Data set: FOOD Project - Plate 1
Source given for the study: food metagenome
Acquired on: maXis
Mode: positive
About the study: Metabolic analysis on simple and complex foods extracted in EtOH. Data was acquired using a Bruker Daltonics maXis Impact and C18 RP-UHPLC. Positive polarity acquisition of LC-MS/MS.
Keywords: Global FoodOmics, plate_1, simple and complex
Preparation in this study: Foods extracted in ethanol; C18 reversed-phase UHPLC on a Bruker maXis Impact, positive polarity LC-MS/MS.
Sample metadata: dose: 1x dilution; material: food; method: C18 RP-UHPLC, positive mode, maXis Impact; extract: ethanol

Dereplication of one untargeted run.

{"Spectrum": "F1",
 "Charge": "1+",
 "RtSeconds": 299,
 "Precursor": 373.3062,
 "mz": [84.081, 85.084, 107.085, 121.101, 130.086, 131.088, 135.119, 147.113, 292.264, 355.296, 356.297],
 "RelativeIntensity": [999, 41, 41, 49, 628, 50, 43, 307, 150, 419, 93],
 "label": ["C5H10N+", "", "C8H11+", "C9H13+", "C6H12NO2+", "", "", "C6H15N2O2+", "C19H34NO+ (CH7NO3 lost)", "C20H39N2O3+ (H2O lost)", ""]}
Call: Ion C20H41N2O4+, likely [M+H]+ of C20H40N2O4; structure open.

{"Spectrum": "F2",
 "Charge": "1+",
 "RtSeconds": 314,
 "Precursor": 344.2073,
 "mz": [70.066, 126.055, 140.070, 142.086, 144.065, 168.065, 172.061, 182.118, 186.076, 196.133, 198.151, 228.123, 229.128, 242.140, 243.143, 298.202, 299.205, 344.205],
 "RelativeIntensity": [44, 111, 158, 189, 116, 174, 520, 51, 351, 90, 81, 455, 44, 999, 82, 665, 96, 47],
 "label": ["C4H8N+", "C6H8NO2+", "C7H10NO2+", "C7H12NO2+", "C6H10NO3+", "C8H10NO3+ (C9H20O3 lost)", "C7H10NO4+ (C10H20O2 lost)", "C10H16NO2+ (C7H14O4 lost)", "C8H12NO4+ (C9H18O2 lost)", "C11H18NO2+ (C6H12O4 lost)", "", "C11H18NO4+ (C6H12O2 lost)", "", "C12H20NO4+ (C5H10O2 lost)", "", "C16H28NO4+ (CH2O2 lost)", "", "C17H30NO6+ precursor"]}
Call: Ion C17H30NO6+, likely [M+H]+ of C17H29NO6; structure open.
Candidates for C17H29NO6 [M+H]+, with the chance of each: CC(C)COC(=O)CC(C(=O)OCC(C)C)N1CCCC1C(=O)O (in silico) 0.05; CCCCOC(=O)CC(C(=O)OCCCC)N1CCCC1C(=O)O (in silico) 0.05; not listed 0.90

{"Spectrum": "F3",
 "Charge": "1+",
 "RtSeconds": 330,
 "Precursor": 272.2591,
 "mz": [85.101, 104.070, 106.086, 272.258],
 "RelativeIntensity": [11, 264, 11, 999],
 "label": ["C6H13+ (C10H21NO2 lost)", "C4H10NO2+ (C12H24 lost)", "C4H12NO2+ (C12H22 lost)", "C16H34NO2+ precursor"]}
Call: Composition C16H34NO2+; not identified further.
Candidates for C16H33NO2 [M+H]+, with the chance of each: 2-(Dodecyldimethylammonio)acetate, CCCCCCCCCCCC[N+](C)(C)CC(=O)[O-] 0.44; not listed 0.56

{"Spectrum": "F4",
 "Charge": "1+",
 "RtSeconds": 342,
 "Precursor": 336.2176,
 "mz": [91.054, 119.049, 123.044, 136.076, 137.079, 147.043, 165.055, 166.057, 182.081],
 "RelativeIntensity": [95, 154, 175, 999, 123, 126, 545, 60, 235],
 "label": ["C7H7+ benzyl/tropylium", "C8H7O+", "C7H7O2+", "C8H10NO+ tyrosine immonium", "", "", "C9H9O3+ (*C(Cc1ccc(O)cc1)C(=O)O)", "", "C9H12NO3+ (*NC(Cc1ccc(O)cc1)C(=O)O)"]}
Call: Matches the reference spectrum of C10:0 N-Acyl Tyrosine. Formula C19H29NO4, ion [M+H]+, structure CCCCCCCCCC(=O)NC(Cc1ccc(O)cc1)C(=O)O.

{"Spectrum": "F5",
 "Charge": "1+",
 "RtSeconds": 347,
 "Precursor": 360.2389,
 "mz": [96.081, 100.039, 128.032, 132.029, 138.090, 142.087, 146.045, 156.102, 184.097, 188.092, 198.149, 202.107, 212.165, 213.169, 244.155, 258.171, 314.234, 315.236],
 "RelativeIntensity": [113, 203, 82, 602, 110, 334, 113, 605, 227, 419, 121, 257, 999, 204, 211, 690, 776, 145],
 "label": ["C6H10N+", "C4H6NO2+", "", "C4H6NO4+", "", "C7H12NO2+", "C5H8NO4+", "C8H14NO2+", "C9H14NO3+ (C9H20O3 lost)", "C8H14NO4+ (C10H20O2 lost)", "C11H20NO2+ (C7H14O4 lost)", "C9H16NO4+ (C9H18O2 lost)", "C12H22NO2+ (C6H12O4 lost)", "", "C12H22NO4+ (C6H12O2 lost)", "C13H24NO4+ (C5H10O2 lost)", "", ""]}
Call: Ion C18H34NO6+, likely [M+H]+ of C18H33NO6; structure open.

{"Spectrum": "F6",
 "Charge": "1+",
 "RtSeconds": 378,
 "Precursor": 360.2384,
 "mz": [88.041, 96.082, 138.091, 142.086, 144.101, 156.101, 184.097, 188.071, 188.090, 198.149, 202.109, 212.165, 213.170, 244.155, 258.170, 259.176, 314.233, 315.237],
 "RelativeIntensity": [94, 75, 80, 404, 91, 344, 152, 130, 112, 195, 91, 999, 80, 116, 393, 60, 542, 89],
 "label": ["", "C6H10N+", "C8H12NO+", "C7H12NO2+", "C7H14NO2+", "C8H14NO2+", "C9H14NO3+ (C9H20O3 lost)", "C11H10NO2+ (C7H24O4 lost)", "", "C11H20NO2+ (C7H14O4 lost)", "", "C12H22NO2+ (C6H12O4 lost)", "", "C12H22NO4+ (C6H12O2 lost)", "C13H24NO4+ (C5H10O2 lost)", "", "C17H32NO4+ (CH2O2 lost)", ""]}
Call: Ion C18H34NO6+, likely [M+H]+ of C18H33NO6; structure open.

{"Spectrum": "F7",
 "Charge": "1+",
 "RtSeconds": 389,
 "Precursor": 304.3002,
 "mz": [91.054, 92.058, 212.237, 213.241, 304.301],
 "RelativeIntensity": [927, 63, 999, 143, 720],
 "label": ["C7H7+", "", "C14H30N+ (C7H8 lost)", "", "C21H38N+ precursor"]}
Call: Composition C21H38N+; not identified further.

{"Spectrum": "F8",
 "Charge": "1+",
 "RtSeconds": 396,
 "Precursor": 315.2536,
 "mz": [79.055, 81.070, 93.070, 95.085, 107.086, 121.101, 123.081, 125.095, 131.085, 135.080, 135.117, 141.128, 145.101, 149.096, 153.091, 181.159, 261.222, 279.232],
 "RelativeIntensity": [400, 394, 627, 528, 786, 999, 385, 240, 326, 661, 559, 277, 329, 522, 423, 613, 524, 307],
 "label": ["C6H7+", "C6H9+", "C7H9+", "C7H11+", "C8H11+", "C9H13+ (C9H22O4 lost)", "C8H11O+ (C10H24O3 lost)", "", "C10H11+ (C8H24O4 lost)", "", "C10H15+ (C8H20O4 lost)", "C9H17O+ (C9H18O3 lost)", "", "C10H13O+ (C8H22O3 lost)", "C9H13O2+ (C9H22O2 lost)", "C12H21O+ (C6H14O3 lost)", "C18H29O+ (3 H2O lost)", "C18H31O2+ (2 H2O lost)"]}
Call: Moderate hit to 8-hydroxy-8-(3-octyloxiran-2-yl)octanoic acid, C(CCCCCC(O)C1OC1CCCCCCCC)C(=O)O; C18H34O4 as [M+H]+. The formula is firmer than the structure. Lipid shorthand: FA 18:1;O2.

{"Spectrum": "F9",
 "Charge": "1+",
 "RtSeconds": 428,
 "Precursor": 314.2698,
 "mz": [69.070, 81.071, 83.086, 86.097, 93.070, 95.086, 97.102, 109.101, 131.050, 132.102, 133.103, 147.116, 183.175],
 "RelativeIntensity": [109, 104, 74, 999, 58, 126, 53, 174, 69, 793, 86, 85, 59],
 "label": ["C5H9+", "C6H9+", "C6H11+", "C5H12N+", "C7H9+", "C7H11+", "C7H13+", "C8H13+", "", "C6H14NO2+ (C12H22O lost)", "", "C11H15+ (C7H21NO3 lost)", "C12H23O+ (C6H13NO2 lost)"]}
Call: Ion C18H36NO3+, likely [M+H]+ of C18H35NO3; structure open.
Candidates for C18H35NO3 [M+H]+, with the chance of each: 2-(dodecanoylamino)-4-methylpentanoic acid, CCCCCCCCCCCC(=O)NC(CC(C)C)C(=O)O 0.30; not listed 0.70

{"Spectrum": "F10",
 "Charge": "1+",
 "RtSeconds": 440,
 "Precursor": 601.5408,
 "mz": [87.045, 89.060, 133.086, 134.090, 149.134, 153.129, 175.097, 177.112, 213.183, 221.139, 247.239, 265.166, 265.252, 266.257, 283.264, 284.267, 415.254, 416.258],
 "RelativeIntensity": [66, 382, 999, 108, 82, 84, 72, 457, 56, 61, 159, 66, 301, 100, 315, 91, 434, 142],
 "label": ["C4H7O2+", "", "", "", "C11H17+", "", "C8H15O4+", "", "", "", "", "", "", "", "C18H35O2+", "", "", ""]}
Call: Composition C36H73O6+; not identified further.

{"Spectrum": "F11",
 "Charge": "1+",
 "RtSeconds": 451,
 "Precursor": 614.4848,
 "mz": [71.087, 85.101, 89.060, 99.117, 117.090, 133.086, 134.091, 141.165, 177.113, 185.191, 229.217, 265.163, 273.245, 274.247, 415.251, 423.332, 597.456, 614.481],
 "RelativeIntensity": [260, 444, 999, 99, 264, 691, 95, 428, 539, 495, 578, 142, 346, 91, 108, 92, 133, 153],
 "label": ["", "C6H13+", "C4H9O2+", "C7H15+", "C6H13O2+", "C6H13O3+", "", "C10H21+", "C8H17O4+", "C12H25O+", "C14H29O2+", "", "C19H31N+•", "", "", "C22H47O7+ (C9H21NO3 lost)", "C31H65O10+ (NH3 lost)", "C31H68NO10+ precursor"]}
Call: Composition C31H68NO10+; not identified further. Class: Organooxygen compounds.

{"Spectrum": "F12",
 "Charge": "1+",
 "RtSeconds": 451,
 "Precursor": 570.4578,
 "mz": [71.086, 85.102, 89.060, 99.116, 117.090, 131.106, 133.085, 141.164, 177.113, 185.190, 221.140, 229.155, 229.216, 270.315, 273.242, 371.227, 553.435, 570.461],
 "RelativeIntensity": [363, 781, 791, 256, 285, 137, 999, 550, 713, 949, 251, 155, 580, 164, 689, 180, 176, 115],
 "label": ["C5H11+", "C6H13+", "C4H9O2+", "C7H15+", "C6H13O2+", "C7H15O2+", "C6H13O3+", "C10H21+", "C8H17O4+", "C12H25O+", "", "", "C14H29O2+", "C18H40N+", "C16H33O3+", "C16H35O9+ (C13H29N lost)", "", "C29H64NO9+ precursor"]}
Call: Ion C29H64NO9+, likely [M+NH4]+ of C29H60O9; structure open. Class: Organooxygen compounds.

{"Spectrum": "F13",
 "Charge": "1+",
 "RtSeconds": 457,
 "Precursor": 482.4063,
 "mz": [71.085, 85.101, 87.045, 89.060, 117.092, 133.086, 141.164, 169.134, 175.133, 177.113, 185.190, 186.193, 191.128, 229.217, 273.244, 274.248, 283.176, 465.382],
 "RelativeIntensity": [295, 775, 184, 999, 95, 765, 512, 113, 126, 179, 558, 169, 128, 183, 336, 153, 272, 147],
 "label": ["C5H11+", "C6H13+", "", "", "C6H13O2+", "", "C10H21+", "", "C9H19O3+", "", "C12H25O+", "", "C9H19O4+", "", "", "", "C12H27O7+ (C13H29N lost)", ""]}
Call: Ion C25H56NO7+, likely [M+NH4]+ of C25H52O7; structure open.
Candidates for C25H52O7 [M+NH4]+, with the chance of each: CCCCCCCCCCOCCOCCOCCOCCOCCOCCOC(C)C 0.45; CCCCCCCCCCCCCOCCOCCOCCOCCOCCOCCO 0.10; CCCCCCCCCCOCCOCCOCCOCCOCCOCCOCCC (in silico) 0.04; not listed 0.41

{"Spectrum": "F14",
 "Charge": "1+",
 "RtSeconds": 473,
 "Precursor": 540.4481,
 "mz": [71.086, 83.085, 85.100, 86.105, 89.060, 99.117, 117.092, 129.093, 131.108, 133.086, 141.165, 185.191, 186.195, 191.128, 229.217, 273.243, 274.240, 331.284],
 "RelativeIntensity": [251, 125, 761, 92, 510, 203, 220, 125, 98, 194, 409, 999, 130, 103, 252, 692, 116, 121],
 "label": ["C5H11+", "C6H11+", "C6H13+", "", "", "C7H15+", "C6H13O2+", "", "C7H15O2+", "", "C10H21+", "C12H25O+", "", "C9H19O4+", "C14H29O2+", "C16H33O3+", "", ""]}
Call: Ion C28H62NO8+, likely [M+NH4]+ of C28H58O8; structure open. Class: Organooxygen compounds.

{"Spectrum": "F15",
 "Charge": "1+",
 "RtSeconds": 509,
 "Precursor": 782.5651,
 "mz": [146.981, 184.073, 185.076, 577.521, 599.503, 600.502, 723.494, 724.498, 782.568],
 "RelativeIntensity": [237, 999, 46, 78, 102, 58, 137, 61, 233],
 "label": ["C2H5NaO4P+", "", "", "C37H69O4+", "", "", "C39H73NaO8P+ (C3H9N lost)", "", "C42H82NNaO8P+ precursor"]}
Call: Composition C42H82NNaO8P+; not identified further.

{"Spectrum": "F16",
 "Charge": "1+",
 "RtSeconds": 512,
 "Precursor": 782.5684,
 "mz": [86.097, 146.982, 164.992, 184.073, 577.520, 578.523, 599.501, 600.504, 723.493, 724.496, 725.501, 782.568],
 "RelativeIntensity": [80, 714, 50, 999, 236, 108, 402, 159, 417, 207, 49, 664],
 "label": ["C5H12N+", "C2H5NaO4P+", "C2H7NaO5P+", "", "C37H69O4+", "", "C37H68NaO4+ (C5H14NO4P lost)", "", "C39H73NaO8P+ (C3H9N lost)", "", "", "C42H82NNaO8P+ precursor"]}
Call: Composition C42H82NNaO8P+; not identified further. Class: Glycerophospholipids.

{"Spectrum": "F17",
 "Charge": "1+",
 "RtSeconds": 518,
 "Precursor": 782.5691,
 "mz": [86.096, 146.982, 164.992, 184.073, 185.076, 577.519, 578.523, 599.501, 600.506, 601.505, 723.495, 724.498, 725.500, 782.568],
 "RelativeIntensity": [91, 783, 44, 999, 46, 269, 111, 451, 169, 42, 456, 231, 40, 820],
 "label": ["C5H12N+", "C2H5NaO4P+", "C2H7NaO5P+", "", "", "", "", "", "", "", "C39H73NaO8P+ (C3H9N lost)", "", "", "C42H82NNaO8P+ precursor"]}
Call: Composition C42H82NNaO8P+; not identified further.

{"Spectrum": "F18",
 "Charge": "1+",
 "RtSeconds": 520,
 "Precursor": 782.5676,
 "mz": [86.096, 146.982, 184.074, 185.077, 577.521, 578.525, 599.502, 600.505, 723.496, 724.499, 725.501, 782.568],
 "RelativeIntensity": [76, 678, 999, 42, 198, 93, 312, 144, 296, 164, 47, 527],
 "label": ["C5H12N+", "C2H5NaO4P+", "", "", "C37H69O4+", "", "", "", "C39H73NaO8P+ (C3H9N lost)", "", "", "C42H82NNaO8P+ precursor"]}
Call: Composition C42H82NNaO8P+; not identified further. Class: Glycerophospholipids.

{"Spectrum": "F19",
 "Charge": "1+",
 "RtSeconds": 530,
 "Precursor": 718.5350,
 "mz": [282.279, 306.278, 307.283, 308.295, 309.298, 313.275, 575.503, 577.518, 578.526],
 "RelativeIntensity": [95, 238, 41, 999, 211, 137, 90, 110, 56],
 "label": ["C18H36NO+", "", "", "C20H38NO+", "", "", "C37H67O4+ (C2H10NO4P lost)", "C37H69O4+ (C2H8NO4P lost)", "C33H73NO4P+ (C6H4O4 lost)"]}
Call: Lipid PE 34:1 (C39H76NO8P, [M+H]+); chains and positions are not fixed.

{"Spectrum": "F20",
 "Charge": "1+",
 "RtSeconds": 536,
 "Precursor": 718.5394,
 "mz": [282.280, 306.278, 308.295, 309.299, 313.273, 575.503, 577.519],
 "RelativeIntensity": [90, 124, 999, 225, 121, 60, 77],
 "label": ["C18H36NO+", "", "C20H38NO+", "", "C19H37O3+", "C37H67O4+ (C2H10NO4P lost)", "C37H69O4+ (C2H8NO4P lost)"]}
Call: Lipid PE 34:1 (C39H76NO8P, [M+H]+); chains and positions are not fixed.

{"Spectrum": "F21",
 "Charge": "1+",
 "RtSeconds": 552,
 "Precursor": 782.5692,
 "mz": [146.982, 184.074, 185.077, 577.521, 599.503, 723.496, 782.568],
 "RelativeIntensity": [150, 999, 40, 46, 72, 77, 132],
 "label": ["C2H5NaO4P+", "", "", "C37H69O4+", "", "C39H73NaO8P+ (C3H9N lost)", "C42H82NNaO8P+ precursor"]}
Call: Composition C42H82NNaO8P+; not identified further.
